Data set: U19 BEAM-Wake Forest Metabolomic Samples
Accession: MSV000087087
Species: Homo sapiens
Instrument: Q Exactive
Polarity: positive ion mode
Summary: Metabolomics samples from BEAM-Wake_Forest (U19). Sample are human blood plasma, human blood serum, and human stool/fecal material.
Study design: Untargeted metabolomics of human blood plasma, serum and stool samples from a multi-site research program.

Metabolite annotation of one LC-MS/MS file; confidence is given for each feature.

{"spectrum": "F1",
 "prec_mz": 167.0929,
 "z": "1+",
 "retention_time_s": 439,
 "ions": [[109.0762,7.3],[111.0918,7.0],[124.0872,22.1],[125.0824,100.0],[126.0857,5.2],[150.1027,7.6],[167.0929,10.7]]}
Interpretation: C7H11N4O+; most likely C7H10N4O as [M+H]+. No structure assigned. Estimated probability 0.95.
Assigned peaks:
- 109.0762 C6H9N2+ (loss of CH2N2O)
- 111.0918 C6H11N2+ (loss of CN2O)
- 124.0872 C6H10N3+ (loss of HNCO)
- 125.0824 C5H9N4+ (loss of C2H2O)
- 167.0929 C7H11N4O+ (precursor)
Ranked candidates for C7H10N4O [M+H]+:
- CC(=O)Nc1nc(C)nc(C)n1 (in silico): 0.06
- CC(=O)Nc1nnc(C)c(C)n1 (in silico): 0.05
- N-[6-(methylamino)pyrimidin-4-yl]acetamide, CNc1cc(NC(C)=O)ncn1: 0.04
- none of these: 0.85

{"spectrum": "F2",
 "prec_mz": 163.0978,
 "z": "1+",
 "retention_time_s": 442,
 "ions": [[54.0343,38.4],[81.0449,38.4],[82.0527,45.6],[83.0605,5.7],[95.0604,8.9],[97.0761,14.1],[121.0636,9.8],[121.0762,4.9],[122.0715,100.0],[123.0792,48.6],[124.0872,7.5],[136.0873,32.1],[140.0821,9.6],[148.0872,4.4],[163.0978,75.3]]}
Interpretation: The ion is C8H11N4+. Estimated probability 1.00.
Assigned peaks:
- 54.0343 C3H4N+
- 81.0449 C4H5N2+ (loss of C4H6N2)
- 83.0605 C4H7N2+ (loss of C4H4N2)
- 95.0604 C5H7N2+ (loss of C3H4N2)
- 97.0761 C5H9N2+ (loss of C3H2N2)
- 121.0762 C7H9N2+ (loss of CH2N2)
- 122.0715 C6H8N3+ (loss of C2H3N)
- 123.0792 C6H9N3+•
- 124.0872 C6H10N3+ (loss of C2HN)
- 136.0873 C7H10N3+ (loss of HCN)
- 163.0978 C8H11N4+ (precursor)

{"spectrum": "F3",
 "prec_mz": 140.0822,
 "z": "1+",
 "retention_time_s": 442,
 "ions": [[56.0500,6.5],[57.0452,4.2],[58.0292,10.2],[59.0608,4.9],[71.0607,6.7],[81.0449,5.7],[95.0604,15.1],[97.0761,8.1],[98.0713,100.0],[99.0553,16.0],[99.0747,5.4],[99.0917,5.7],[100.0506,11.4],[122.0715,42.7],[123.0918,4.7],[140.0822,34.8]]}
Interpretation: The ion is C6H10N3O+. Estimated probability 0.99.
Assigned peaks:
- 56.0500 C3H6N+ (loss of C3H4N2O)
- 57.0452 C2H5N2+ (loss of C4H5NO)
- 58.0292 C2H4NO+ (loss of C4H6N2)
- 59.0608 C2H7N2+ (loss of C4H3NO)
- 71.0607 C3H7N2+ (loss of C3H3NO)
- 81.0449 C4H5N2+ (loss of C2H5NO)
- 95.0604 C5H7N2+ (loss of CH3NO)
- 97.0761 C5H9N2+ (loss of HNCO)
- 98.0713 C4H8N3+ (loss of C2H2O)
- 99.0553 C4H7N2O+ (loss of C2H3N)
- 100.0506 C3H6N3O+ (loss of C3H4)
- 122.0715 C6H8N3+ (loss of H2O)
- 140.0822 C6H10N3O+ (precursor)

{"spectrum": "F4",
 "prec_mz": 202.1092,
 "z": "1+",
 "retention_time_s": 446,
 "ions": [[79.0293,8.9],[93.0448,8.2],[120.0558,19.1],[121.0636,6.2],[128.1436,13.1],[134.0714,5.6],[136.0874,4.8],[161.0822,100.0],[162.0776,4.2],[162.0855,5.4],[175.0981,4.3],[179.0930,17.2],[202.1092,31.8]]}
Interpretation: The ion is C10H12N5+. Estimated probability 0.98.
Assigned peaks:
- 79.0293 C4H3N2+
- 93.0448 C5H5N2+
- 120.0558 C6H6N3+ (loss of C4H6N2)
- 134.0714 C7H8N3+ (loss of C3H4N2)
- 136.0874 C7H10N3+ (loss of C3H2N2)
- 161.0822 C8H9N4+ (loss of C2H3N)
- 162.0776 C7H8N5+ (loss of C3H4)
- 175.0981 C9H11N4+ (loss of HCN)
- 202.1092 C10H12N5+ (precursor)

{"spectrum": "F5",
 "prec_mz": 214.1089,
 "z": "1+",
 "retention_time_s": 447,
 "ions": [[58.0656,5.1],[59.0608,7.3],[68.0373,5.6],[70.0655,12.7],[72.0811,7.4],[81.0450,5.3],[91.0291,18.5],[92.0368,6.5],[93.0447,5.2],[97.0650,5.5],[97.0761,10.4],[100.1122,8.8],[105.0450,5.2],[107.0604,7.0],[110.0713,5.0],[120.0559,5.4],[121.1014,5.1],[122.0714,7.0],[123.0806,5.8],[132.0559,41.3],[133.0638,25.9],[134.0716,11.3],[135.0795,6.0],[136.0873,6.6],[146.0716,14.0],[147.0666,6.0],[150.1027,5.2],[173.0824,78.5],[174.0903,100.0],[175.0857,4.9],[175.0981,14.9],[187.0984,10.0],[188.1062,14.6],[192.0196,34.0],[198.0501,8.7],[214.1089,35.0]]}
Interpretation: Ion formula probably C11H12N5+. Estimated probability 0.60.
Assigned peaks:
- 58.0656 C3H8N+
- 59.0608 C2H7N2+
- 70.0655 C4H8N+
- 81.0450 C4H5N2+
- 91.0291 C5H3N2+
- 93.0447 C5H5N2+
- 97.0761 C5H9N2+
- 105.0450 C6H5N2+
- 107.0604 C6H7N2+
- 110.0713 C5H8N3+
- 120.0559 C6H6N3+ (loss of C5H6N2)
- 122.0714 C6H8N3+ (loss of C5H4N2)
- 132.0559 C7H6N3+ (loss of C4H6N2)
- 133.0638 C7H7N3+•
- 134.0716 C7H8N3+ (loss of C4H4N2)
- 136.0873 C7H10N3+ (loss of C4H2N2)
- 146.0716 C8H8N3+ (loss of C3H4N2)
- 147.0666 C7H7N4+ (loss of C4H5N)
- 173.0824 C9H9N4+ (loss of C2H3N)
- 174.0903 C9H10N4+•
- 175.0981 C9H11N4+ (loss of C2HN)
- 187.0984 C10H11N4+ (loss of HCN)
- 188.1062 C10H12N4+•
- 214.1089 C11H12N5+ (precursor)

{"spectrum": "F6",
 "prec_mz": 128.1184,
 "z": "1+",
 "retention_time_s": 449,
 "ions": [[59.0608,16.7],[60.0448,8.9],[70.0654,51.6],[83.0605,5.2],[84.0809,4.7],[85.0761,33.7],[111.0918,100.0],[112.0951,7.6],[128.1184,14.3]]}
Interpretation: The ion is C6H14N3+. Estimated probability 1.00.
Assigned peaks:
- 59.0608 C2H7N2+ (loss of C4H7N)
- 70.0654 C4H8N+ (loss of C2H6N2)
- 83.0605 C4H7N2+ (loss of C2H7N)
- 84.0809 C5H10N+ (loss of CH4N2)
- 85.0761 C4H9N2+ (loss of C2H5N)
- 111.0918 C6H11N2+ (loss of NH3)
- 128.1184 C6H14N3+ (precursor)
Ranked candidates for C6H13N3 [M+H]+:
- 2-(2-methyl-4,5-dihydroimidazol-1-yl)ethanamine, CC1=NCCN1CCN: 0.10
- none of these: 0.90

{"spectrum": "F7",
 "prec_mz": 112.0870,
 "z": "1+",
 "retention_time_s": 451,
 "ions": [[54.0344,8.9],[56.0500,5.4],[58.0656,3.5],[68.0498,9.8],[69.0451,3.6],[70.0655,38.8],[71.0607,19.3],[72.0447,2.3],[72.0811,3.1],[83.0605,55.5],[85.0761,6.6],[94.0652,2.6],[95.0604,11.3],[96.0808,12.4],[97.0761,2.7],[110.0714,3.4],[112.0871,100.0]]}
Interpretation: The ion is C5H10N3+. Estimated probability 1.00.
Assigned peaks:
- 54.0344 C3H4N+ (loss of C2H6N2)
- 56.0500 C3H6N+ (loss of C2H4N2)
- 58.0656 C3H8N+ (loss of C2H2N2)
- 68.0498 C4H6N+ (loss of CH4N2)
- 69.0451 C3H5N2+ (loss of C2H5N)
- 70.0655 C4H8N+ (loss of CH2N2)
- 71.0607 C3H7N2+ (loss of C2H3N)
- 72.0811 C4H10N+ (loss of CN2)
- 83.0605 C4H7N2+ (loss of CH3N)
- 85.0761 C4H9N2+ (loss of HCN)
- 95.0604 C5H7N2+ (loss of NH3)
- 112.0871 C5H10N3+ (precursor)

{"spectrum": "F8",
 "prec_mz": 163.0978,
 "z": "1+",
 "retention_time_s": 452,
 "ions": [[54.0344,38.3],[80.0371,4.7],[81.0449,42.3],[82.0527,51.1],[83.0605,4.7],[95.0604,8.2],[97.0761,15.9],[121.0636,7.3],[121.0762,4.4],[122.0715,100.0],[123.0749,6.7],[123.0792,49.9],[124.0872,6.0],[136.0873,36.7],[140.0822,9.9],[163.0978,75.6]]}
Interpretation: The ion is C8H11N4+. Estimated probability 1.00.
Assigned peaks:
- 54.0344 C3H4N+
- 81.0449 C4H5N2+ (loss of C4H6N2)
- 83.0605 C4H7N2+ (loss of C4H4N2)
- 95.0604 C5H7N2+ (loss of C3H4N2)
- 97.0761 C5H9N2+ (loss of C3H2N2)
- 121.0762 C7H9N2+ (loss of CH2N2)
- 122.0715 C6H8N3+ (loss of C2H3N)
- 123.0792 C6H9N3+•
- 124.0872 C6H10N3+ (loss of C2HN)
- 136.0873 C7H10N3+ (loss of HCN)
- 163.0978 C8H11N4+ (precursor)

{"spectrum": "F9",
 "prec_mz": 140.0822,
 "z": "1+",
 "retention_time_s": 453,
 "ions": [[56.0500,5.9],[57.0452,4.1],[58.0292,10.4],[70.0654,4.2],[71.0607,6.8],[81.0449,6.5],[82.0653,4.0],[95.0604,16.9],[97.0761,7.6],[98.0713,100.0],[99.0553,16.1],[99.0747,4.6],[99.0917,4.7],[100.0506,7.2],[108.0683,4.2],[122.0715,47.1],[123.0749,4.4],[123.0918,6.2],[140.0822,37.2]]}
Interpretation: C6H10N3O+; most likely C6H9N3O as [M+H]+. No structure assigned. Estimated probability 0.85.
Assigned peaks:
- 56.0500 C3H6N+ (loss of C3H4N2O)
- 57.0452 C2H5N2+ (loss of C4H5NO)
- 58.0292 C2H4NO+ (loss of C4H6N2)
- 70.0654 C4H8N+ (loss of C2H2N2O)
- 71.0607 C3H7N2+ (loss of C3H3NO)
- 81.0449 C4H5N2+ (loss of C2H5NO)
- 82.0653 C5H8N+ (loss of CH2N2O)
- 95.0604 C5H7N2+ (loss of CH3NO)
- 97.0761 C5H9N2+ (loss of HNCO)
- 98.0713 C4H8N3+ (loss of C2H2O)
- 99.0553 C4H7N2O+ (loss of C2H3N)
- 100.0506 C3H6N3O+ (loss of C3H4)
- 122.0715 C6H8N3+ (loss of H2O)
- 140.0822 C6H10N3O+ (precursor)

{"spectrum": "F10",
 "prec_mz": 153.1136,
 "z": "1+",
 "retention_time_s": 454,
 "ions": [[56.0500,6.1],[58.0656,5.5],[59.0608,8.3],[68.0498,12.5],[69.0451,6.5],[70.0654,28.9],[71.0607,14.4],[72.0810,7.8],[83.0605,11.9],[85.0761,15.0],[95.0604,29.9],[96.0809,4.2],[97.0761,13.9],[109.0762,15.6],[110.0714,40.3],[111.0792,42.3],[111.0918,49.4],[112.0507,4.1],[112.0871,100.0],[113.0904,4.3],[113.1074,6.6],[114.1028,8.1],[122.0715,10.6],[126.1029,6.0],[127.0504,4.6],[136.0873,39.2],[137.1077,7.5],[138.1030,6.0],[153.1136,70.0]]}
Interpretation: The ion is C7H13N4+. Estimated probability 0.98.
Assigned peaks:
- 56.0500 C3H6N+ (loss of C4H7N3)
- 58.0656 C3H8N+ (loss of C4H5N3)
- 59.0608 C2H7N2+ (loss of C5H6N2)
- 68.0498 C4H6N+ (loss of C3H7N3)
- 69.0451 C3H5N2+ (loss of C4H8N2)
- 70.0654 C4H8N+ (loss of C3H5N3)
- 71.0607 C3H7N2+ (loss of C4H6N2)
- 72.0810 C4H10N+ (loss of C3H3N3)
- 83.0605 C4H7N2+ (loss of C3H6N2)
- 85.0761 C4H9N2+ (loss of C3H4N2)
- 95.0604 C5H7N2+ (loss of C2H6N2)
- 96.0809 C6H10N+ (loss of CH3N3)
- 97.0761 C5H9N2+ (loss of C2H4N2)
- 109.0762 C6H9N2+ (loss of CH4N2)
- 110.0714 C5H8N3+ (loss of C2H5N)
- 111.0918 C6H11N2+ (loss of CH2N2)
- 112.0871 C5H10N3+ (loss of C2H3N)
- 113.1074 C6H13N2+ (loss of CN2)
- 114.1028 C5H12N3+ (loss of C2HN)
- 122.0715 C6H8N3+ (loss of CH5N)
- 126.1029 C6H12N3+ (loss of HCN)
- 136.0873 C7H10N3+ (loss of NH3)
- 153.1136 C7H13N4+ (precursor)

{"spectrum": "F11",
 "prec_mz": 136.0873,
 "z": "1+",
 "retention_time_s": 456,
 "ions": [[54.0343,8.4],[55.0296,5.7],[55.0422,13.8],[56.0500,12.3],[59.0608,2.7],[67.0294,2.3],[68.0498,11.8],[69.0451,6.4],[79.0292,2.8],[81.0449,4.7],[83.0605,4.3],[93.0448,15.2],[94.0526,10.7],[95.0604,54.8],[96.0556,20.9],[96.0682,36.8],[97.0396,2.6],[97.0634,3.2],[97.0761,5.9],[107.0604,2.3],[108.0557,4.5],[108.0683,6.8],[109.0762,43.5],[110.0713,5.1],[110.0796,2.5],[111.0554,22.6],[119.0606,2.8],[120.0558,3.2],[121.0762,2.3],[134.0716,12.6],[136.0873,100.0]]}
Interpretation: The ion is C7H10N3+. Estimated probability 0.94.
Assigned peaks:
- 54.0343 C3H4N+ (loss of C4H6N2)
- 55.0296 C2H3N2+ (loss of C5H7N)
- 56.0500 C3H6N+ (loss of C4H4N2)
- 59.0608 C2H7N2+ (loss of C5H3N)
- 67.0294 C3H3N2+ (loss of C4H7N)
- 68.0498 C4H6N+ (loss of C3H4N2)
- 69.0451 C3H5N2+ (loss of C4H5N)
- 79.0292 C4H3N2+ (loss of C3H7N)
- 81.0449 C4H5N2+ (loss of C3H5N)
- 83.0605 C4H7N2+ (loss of C3H3N)
- 93.0448 C5H5N2+ (loss of C2H5N)
- 94.0526 C5H6N2+•
- 95.0604 C5H7N2+ (loss of C2H3N)
- 96.0556 C4H6N3+ (loss of C3H4)
- 97.0761 C5H9N2+ (loss of C2HN)
- 107.0604 C6H7N2+ (loss of CH3N)
- 108.0557 C5H6N3+ (loss of C2H4)
- 108.0683 C6H8N2+•
- 109.0762 C6H9N2+ (loss of HCN)
- 110.0713 C5H8N3+ (loss of C2H2)
- 119.0606 C7H7N2+ (loss of NH3)
- 120.0558 C6H6N3+ (loss of CH4)
- 136.0873 C7H10N3+ (precursor)

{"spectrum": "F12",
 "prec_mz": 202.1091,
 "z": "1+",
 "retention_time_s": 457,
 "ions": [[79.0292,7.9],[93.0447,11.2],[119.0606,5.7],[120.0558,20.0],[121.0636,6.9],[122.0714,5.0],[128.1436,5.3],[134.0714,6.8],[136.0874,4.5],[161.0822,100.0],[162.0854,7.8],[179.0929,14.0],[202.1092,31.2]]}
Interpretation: The ion is C10H12N5+. Estimated probability 0.99.
Assigned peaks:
- 79.0292 C4H3N2+
- 93.0447 C5H5N2+
- 119.0606 C7H7N2+ (loss of C3H5N3)
- 120.0558 C6H6N3+ (loss of C4H6N2)
- 122.0714 C6H8N3+ (loss of C4H4N2)
- 134.0714 C7H8N3+ (loss of C3H4N2)
- 136.0874 C7H10N3+ (loss of C3H2N2)
- 161.0822 C8H9N4+ (loss of C2H3N)
- 202.1092 C10H12N5+ (precursor)

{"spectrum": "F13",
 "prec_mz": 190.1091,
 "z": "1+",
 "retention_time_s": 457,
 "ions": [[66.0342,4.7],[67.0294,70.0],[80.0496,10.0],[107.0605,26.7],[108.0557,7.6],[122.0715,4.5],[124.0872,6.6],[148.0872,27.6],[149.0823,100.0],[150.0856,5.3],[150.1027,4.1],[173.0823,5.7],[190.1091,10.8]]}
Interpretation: The ion is C9H12N5+. Estimated probability 0.99.
Assigned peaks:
- 66.0342 C4H4N+
- 67.0294 C3H3N2+
- 80.0496 C5H6N+
- 107.0605 C6H7N2+ (loss of C3H5N3)
- 108.0557 C5H6N3+ (loss of C4H6N2)
- 122.0715 C6H8N3+ (loss of C3H4N2)
- 124.0872 C6H10N3+ (loss of C3H2N2)
- 148.0872 C8H10N3+ (loss of CH2N2)
- 149.0823 C7H9N4+ (loss of C2H3N)
- 150.1027 C8H12N3+ (loss of CN2)
- 173.0823 C9H9N4+ (loss of NH3)
- 190.1091 C9H12N5+ (precursor)

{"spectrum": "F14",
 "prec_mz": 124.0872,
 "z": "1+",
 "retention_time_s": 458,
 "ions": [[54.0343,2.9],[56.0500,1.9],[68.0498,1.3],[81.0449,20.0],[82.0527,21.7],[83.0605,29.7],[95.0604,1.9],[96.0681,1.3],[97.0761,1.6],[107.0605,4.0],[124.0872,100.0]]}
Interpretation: The ion is C6H10N3+. Estimated probability 1.00.
Assigned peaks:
- 54.0343 C3H4N+ (loss of C3H6N2)
- 56.0500 C3H6N+ (loss of C3H4N2)
- 68.0498 C4H6N+ (loss of C2H4N2)
- 81.0449 C4H5N2+ (loss of C2H5N)
- 83.0605 C4H7N2+ (loss of C2H3N)
- 95.0604 C5H7N2+ (loss of CH3N)
- 97.0761 C5H9N2+ (loss of HCN)
- 107.0605 C6H7N2+ (loss of NH3)
- 124.0872 C6H10N3+ (precursor)

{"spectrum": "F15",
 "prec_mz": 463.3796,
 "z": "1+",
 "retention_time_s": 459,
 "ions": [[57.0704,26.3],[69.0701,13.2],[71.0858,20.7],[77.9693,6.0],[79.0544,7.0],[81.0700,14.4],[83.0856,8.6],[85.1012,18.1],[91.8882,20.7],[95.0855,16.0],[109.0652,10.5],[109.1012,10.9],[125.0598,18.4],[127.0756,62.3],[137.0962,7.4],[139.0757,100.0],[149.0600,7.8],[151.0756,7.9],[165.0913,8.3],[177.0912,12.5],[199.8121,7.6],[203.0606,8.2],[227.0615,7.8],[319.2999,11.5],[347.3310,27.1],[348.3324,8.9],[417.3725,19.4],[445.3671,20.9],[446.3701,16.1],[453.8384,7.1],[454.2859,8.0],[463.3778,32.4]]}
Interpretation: The ion is C29H51O4+. Estimated probability 0.98.
Assigned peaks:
- 57.0704 C4H9+
- 69.0701 C5H9+
- 71.0858 C5H11+
- 79.0544 C6H7+
- 81.0700 C6H9+
- 83.0856 C6H11+
- 85.1012 C6H13+
- 95.0855 C7H11+
- 109.0652 C7H9O+
- 109.1012 C8H13+
- 125.0598 C7H9O2+
- 127.0756 C7H11O2+
- 137.0962 C9H13O+
- 139.0757 C8H11O2+
- 149.0600 C9H9O2+
- 151.0756 C9H11O2+
- 165.0913 C10H13O2+
- 177.0912 C11H13O2+
- 319.2999 C22H39O+
- 347.3310 C24H43O+
- 417.3725 C28H49O2+ (loss of CH2O2)
- 445.3671 C29H49O3+ (loss of H2O)
- 463.3778 C29H51O4+ (precursor)
Ranked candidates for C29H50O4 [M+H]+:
- CC1=C(C)C(=O)C2(CCC(C)(O)CCCC(C)CCCC(C)CCCC(C)C)OC2(C)C1=O: 0.13
- Alpha-Tocospiro A, CC(=O)C1(O)C(C)=C(C)C(=O)C12CCC(C)(CCCC(C)CCCC(C)CCCC(C)C)O2: 0.13
- CC1=C(CCC(C)(O)CCCC(C)CCCC(C)CCCC(C)C)C(=O)C2(C)OC2(C)C1=O: 0.10
- CC1=C2CCC(C)(CCCC(C)CCCC(C)CCCC(C)C)OC23OC3(C)C(C)(O)C1=O: 0.08
- CC1=C(C)C(=O)C2(C)OC(C)(CCCC(C)CCCC(C)CCCC(C)C)CCC2(O)C1=O: 0.07
- none of these: 0.49

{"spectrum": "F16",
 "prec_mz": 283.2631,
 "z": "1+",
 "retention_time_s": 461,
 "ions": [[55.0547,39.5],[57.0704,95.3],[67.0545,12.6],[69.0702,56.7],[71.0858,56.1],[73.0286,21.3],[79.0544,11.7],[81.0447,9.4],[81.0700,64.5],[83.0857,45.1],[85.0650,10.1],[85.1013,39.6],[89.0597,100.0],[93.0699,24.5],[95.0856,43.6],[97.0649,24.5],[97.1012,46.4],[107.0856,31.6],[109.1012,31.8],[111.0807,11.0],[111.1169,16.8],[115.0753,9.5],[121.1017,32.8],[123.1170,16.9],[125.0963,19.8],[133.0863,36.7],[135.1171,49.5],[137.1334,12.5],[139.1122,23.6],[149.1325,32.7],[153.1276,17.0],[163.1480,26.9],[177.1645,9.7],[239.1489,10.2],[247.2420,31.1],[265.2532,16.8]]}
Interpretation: C18H35O2+; most likely C18H34O2 as [M+H]+. No structure assigned. Estimated probability 0.80.
Assigned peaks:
- 55.0547 C4H7+
- 57.0704 C4H9+
- 67.0545 C5H7+
- 69.0702 C5H9+
- 71.0858 C5H11+
- 73.0286 C3H5O2+
- 79.0544 C6H7+
- 81.0700 C6H9+
- 83.0857 C6H11+
- 85.0650 C5H9O+
- 85.1013 C6H13+
- 93.0699 C7H9+
- 95.0856 C7H11+
- 97.0649 C6H9O+
- 97.1012 C7H13+
- 107.0856 C8H11+
- 109.1012 C8H13+
- 111.0807 C7H11O+
- 111.1169 C8H15+
- 115.0753 C6H11O2+
- 121.1017 C9H13+
- 123.1170 C9H15+
- 125.0963 C8H13O+
- 135.1171 C10H15+
- 137.1334 C10H17+
- 139.1122 C9H15O+
- 149.1325 C11H17+
- 153.1276 C10H17O+
- 247.2420 C18H31+ (loss of 2 H2O)
- 265.2532 C18H33O+ (loss of H2O)

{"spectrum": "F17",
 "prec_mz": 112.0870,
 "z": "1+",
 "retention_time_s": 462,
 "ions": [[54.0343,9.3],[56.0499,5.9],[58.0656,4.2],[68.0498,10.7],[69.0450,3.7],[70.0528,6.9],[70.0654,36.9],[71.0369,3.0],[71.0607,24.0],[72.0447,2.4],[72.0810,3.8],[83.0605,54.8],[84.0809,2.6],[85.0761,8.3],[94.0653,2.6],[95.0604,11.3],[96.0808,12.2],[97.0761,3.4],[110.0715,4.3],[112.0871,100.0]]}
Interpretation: The ion is C5H10N3+. Estimated probability 1.00.
Assigned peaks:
- 54.0343 C3H4N+ (loss of C2H6N2)
- 56.0499 C3H6N+ (loss of C2H4N2)
- 58.0656 C3H8N+ (loss of C2H2N2)
- 68.0498 C4H6N+ (loss of CH4N2)
- 69.0450 C3H5N2+ (loss of C2H5N)
- 70.0654 C4H8N+ (loss of CH2N2)
- 71.0607 C3H7N2+ (loss of C2H3N)
- 72.0810 C4H10N+ (loss of CN2)
- 83.0605 C4H7N2+ (loss of CH3N)
- 85.0761 C4H9N2+ (loss of HCN)
- 95.0604 C5H7N2+ (loss of NH3)
- 112.0871 C5H10N3+ (precursor)

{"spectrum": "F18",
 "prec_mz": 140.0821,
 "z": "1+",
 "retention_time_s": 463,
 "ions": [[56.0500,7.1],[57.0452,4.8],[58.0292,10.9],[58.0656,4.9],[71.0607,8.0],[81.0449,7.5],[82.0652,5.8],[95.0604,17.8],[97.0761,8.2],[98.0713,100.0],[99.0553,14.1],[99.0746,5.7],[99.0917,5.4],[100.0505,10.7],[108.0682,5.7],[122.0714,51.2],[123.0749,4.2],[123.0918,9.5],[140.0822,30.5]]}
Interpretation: C6H10N3O+; most likely C6H9N3O as [M+H]+. No structure assigned. Estimated probability 0.84.
Assigned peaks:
- 56.0500 C3H6N+ (loss of C3H4N2O)
- 57.0452 C2H5N2+ (loss of C4H5NO)
- 58.0292 C2H4NO+ (loss of C4H6N2)
- 58.0656 C3H8N+ (loss of C3H2N2O)
- 71.0607 C3H7N2+ (loss of C3H3NO)
- 81.0449 C4H5N2+ (loss of C2H5NO)
- 82.0652 C5H8N+ (loss of CH2N2O)
- 95.0604 C5H7N2+ (loss of CH3NO)
- 97.0761 C5H9N2+ (loss of HNCO)
- 98.0713 C4H8N3+ (loss of C2H2O)
- 99.0553 C4H7N2O+ (loss of C2H3N)
- 100.0505 C3H6N3O+ (loss of C3H4)
- 122.0714 C6H8N3+ (loss of H2O)
- 140.0822 C6H10N3O+ (precursor)
